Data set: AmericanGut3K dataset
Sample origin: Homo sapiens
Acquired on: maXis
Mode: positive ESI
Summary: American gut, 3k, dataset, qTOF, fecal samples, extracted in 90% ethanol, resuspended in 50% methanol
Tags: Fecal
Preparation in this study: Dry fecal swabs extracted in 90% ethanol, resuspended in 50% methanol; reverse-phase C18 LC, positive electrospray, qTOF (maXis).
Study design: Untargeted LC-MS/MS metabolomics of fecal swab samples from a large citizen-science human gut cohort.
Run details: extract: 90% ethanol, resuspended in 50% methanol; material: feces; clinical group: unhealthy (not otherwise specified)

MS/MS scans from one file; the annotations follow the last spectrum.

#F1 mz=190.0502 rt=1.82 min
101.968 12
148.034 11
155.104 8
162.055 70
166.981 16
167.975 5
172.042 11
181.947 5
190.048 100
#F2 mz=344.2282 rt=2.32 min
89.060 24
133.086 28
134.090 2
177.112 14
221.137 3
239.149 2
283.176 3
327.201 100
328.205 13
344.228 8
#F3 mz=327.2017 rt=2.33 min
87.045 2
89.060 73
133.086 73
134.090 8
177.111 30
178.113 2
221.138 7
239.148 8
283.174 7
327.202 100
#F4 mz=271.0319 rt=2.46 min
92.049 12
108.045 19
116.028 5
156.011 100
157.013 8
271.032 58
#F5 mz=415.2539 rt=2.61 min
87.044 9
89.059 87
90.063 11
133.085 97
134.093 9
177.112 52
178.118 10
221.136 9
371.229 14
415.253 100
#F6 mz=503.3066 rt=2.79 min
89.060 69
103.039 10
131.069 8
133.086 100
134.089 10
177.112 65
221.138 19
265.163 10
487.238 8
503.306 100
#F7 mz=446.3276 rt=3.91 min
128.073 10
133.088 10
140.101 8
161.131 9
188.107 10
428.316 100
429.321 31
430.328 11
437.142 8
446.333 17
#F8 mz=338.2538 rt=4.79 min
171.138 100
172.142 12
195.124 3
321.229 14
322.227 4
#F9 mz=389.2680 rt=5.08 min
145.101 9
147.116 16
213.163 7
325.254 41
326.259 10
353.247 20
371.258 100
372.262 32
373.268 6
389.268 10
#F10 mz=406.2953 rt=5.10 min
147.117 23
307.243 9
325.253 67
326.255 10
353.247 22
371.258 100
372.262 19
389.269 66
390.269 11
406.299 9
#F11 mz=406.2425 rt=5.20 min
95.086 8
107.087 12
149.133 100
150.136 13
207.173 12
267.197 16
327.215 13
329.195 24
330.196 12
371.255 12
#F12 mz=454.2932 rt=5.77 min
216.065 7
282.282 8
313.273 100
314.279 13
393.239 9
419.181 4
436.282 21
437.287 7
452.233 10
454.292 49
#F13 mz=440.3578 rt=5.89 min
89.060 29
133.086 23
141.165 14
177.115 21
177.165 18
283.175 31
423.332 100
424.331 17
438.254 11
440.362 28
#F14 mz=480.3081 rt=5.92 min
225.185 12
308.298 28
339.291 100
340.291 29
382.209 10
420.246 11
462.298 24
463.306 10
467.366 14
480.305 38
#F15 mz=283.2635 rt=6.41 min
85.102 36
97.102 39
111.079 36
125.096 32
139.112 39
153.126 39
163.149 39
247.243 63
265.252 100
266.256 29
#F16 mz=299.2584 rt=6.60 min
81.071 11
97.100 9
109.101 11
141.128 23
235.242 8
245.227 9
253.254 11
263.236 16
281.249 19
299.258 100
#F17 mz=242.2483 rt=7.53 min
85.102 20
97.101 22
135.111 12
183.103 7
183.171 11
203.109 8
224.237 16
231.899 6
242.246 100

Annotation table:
F1 (190.0502): Likely formula C10H7NO3 ([M+H]+, ion C10H8NO3+).
Assigned peaks: 162.055 C9H8NO2+ loss of CO | 190.048 C10H8NO3+ precursor
Candidates for C10H7NO3 [M+H]+, with the chance of each: Kynurenic acid, O=C(O)c1cc(=O)c2ccccc2[nH]1 (0.37) | 6-acetyl-1H-indole-2,3-dione, CC(=O)c1ccc2c(c1)NC(=O)C2=O (0.07) | 8-hydroxy-2-quinolinecarboxylic acid, O=C(O)c1ccc2cccc(O)c2n1 (0.06) | other (0.50)
F2 (344.2282): [M+NH4]+ of C14H30O8: heptaethylene glycol, OCCOCCOCCOCCOCCOCCOCCO.
Assigned peaks: 89.060 C4H9O2+ | 133.086 C6H13O3+ | 177.112 C8H17O4+ loss of C6H17NO4 | 327.201 C14H31O8+ loss of NH3 | 344.228 C14H34NO8+ precursor
Candidates for C14H30O8 [M+NH4]+, with the chance of each: heptaethylene glycol, OCCOCCOCCOCCOCCOCCOCCO (0.97) | other (0.03)
F3 (327.2017): Composition C14H31O8+; not identified further. Possibly an in-source product of F2.
Assigned peaks: 89.060 C4H9O2+ | 133.086 C6H13O3+ loss of C8H18O5 | 177.111 C8H17O4+ loss of C6H14O4 | 221.138 C10H21O5+ loss of C4H10O3 | 239.148 C10H23O6+ loss of C4H8O2 | 283.174 C12H27O7+ loss of C2H4O | 327.202 C14H31O8+ precursor
F4 (271.0319): C9H10N4O2S2, seen as [M+H]+. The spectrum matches sulfamethizole, Cc1nnc(NS(=O)(=O)c2ccc(N)cc2)s1 (MSI level 2).
Assigned peaks: 92.049 C6H6N+ loss of C3H5N3O2S2 | 108.045 C6H6NO+ loss of C3H5N3OS2 | 156.011 C6H6NO2S+ loss of C3H5N3S | 271.032 C9H11N4O2S2+ precursor
F5 (415.2539): [M+H]+ of Nonaethylene glycol (C18H38O10); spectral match. OCCOCCOCCOCCOCCOCCOCCOCCOCCO.
Assigned peaks: 87.044 C4H7O2+ | 89.059 C4H9O2+ | 133.085 C6H13O3+ | 177.112 C8H17O4+ | 415.253 C18H39O10+ precursor
F6 (503.3066): [M+H]+ of C22H46O12. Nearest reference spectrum undecaethylene glycol, C(O)COCCOCCOCCOCCOCCOCCOCCOCCOCCOCCO; the fit is partial, so an isomer is as likely.
Assigned peaks: 89.060 C4H9O2+ | 131.069 C6H11O3+ | 133.086 C6H13O3+ | 177.112 C8H17O4+ | 221.138 C10H21O5+ | 265.163 C12H25O6+ | 503.306 C22H47O12+ precursor
F7 (446.3276): Composition C27H44NO4+; not identified further.
Assigned peaks: 188.107 C12H14NO+ | 428.316 C27H42NO3+ loss of H2O
F8 (338.2538): Composition C16H36NO6+; not identified further. This ion alone may not settle the call.
Assigned peaks: 171.138 C10H19O2+ loss of C6H17NO4
F9 (389.2680): Composition C24H37O4+; not identified further. Class: Steroids and steroid derivatives. May be an in-source fragment. Possibly an in-source product of F10.
Assigned peaks: 145.101 C11H13+ | 147.116 C11H15+ | 213.163 C16H21+ loss of C8H16O4 | 325.254 C23H33O+ loss of CH2O2 + H2O | 353.247 C24H33O2+ loss of 2 H2O | 371.258 C24H35O3+ loss of H2O | 389.268 C24H37O4+ precursor
F10 (406.2953): Composition C24H40NO4+; not identified further.
Assigned peaks: 147.117 C11H15+ | 307.243 C23H31+ loss of CH9NO4 | 325.253 C23H33O+ loss of CH7NO3 | 353.247 C24H33O2+ loss of 2 H2O + NH3 | 371.258 C24H35O3+ loss of H2O + NH3 | 389.269 C24H37O4+ loss of NH3 | 406.299 C24H40NO4+ precursor
F11 (406.2425): Likely formula C19H32O8 ([M+NH4]+, ion C19H36NO8+).
Assigned peaks: 95.086 C7H11+ | 149.133 C11H17+ | 207.173 C14H23O+ loss of C5H13NO7 | 327.215 C18H31O5+ loss of CH5NO3 | 329.195 C17H29O6+ loss of C2H7NO2
F12 (454.2932): LPE 16:0, C21H44NO7P, [M+H]+; lysophosphatidylethanolamine by its class-specific fragments. The spectrum gives chain length, not branching or attachment site.
Assigned peaks: 313.273 C19H37O3+ loss of C2H8NO4P | 393.239 C19H38O6P+ loss of C2H7NO | 436.282 C21H43NO6P+ loss of H2O | 454.292 C21H45NO7P+ precursor
F13 (440.3578): Composition C22H50NO7+; not identified further. Class: Organooxygen compounds.
Assigned peaks: 89.060 C4H9O2+ | 133.086 C6H13O3+ | 177.115 C11H15NO+• | 283.175 C12H27O7+ loss of C10H23N | 423.332 C22H47O7+ loss of NH3 | 440.362 C22H50NO7+ precursor
F14 (480.3081): LPE 18:1, C23H46NO7P, [M+H]+; lysophosphatidylethanolamine by its class-specific fragments.
Assigned peaks: 225.185 C14H25O2+ | 339.291 C21H39O3+ loss of C2H8NO4P | 462.298 C23H45NO6P+ loss of H2O | 480.305 C23H47NO7P+ precursor
F15 (283.2635): Composition C18H35O2+; not identified further.
Assigned peaks: 85.102 C6H13+ loss of C12H22O2 | 97.102 C7H13+ loss of C11H22O2 | 111.079 C7H11O+ loss of C11H24O | 125.096 C8H13O+ loss of C10H22O | 139.112 C9H15O+ loss of C9H20O | 153.126 C10H17O+ loss of C8H18O | 247.243 C18H31+ loss of 2 H2O | 265.252 C18H33O+ loss of H2O
F16 (299.2584): Composition C18H35O3+; not identified further.
Assigned peaks: 97.100 C7H13+ | 109.101 C8H13+ loss of C10H22O3 | 141.128 C9H17O+ loss of C9H18O2 | 235.242 C17H31+ loss of CH2O2 + H2O | 245.227 C18H29+ loss of 3 H2O | 263.236 C18H31O+ loss of 2 H2O | 281.249 C18H33O2+ loss of H2O | 299.258 C18H35O3+ precursor
F17 (242.2483): Composition C15H32NO+; not identified further.
Assigned peaks: 85.102 C6H13+ loss of C9H19NO | 97.101 C7H13+ loss of C8H19NO | 224.237 C15H30N+ loss of H2O | 242.246 C15H32NO+ precursor
Candidates for C15H31NO [M+H]+, with the chance of each: octapinol, CCCC(CCC)CC1CCN(CCO)CC1 (0.20) | CCCCCCCCCC1CC(O)CC(C)N1 (0.04) | other (0.76)
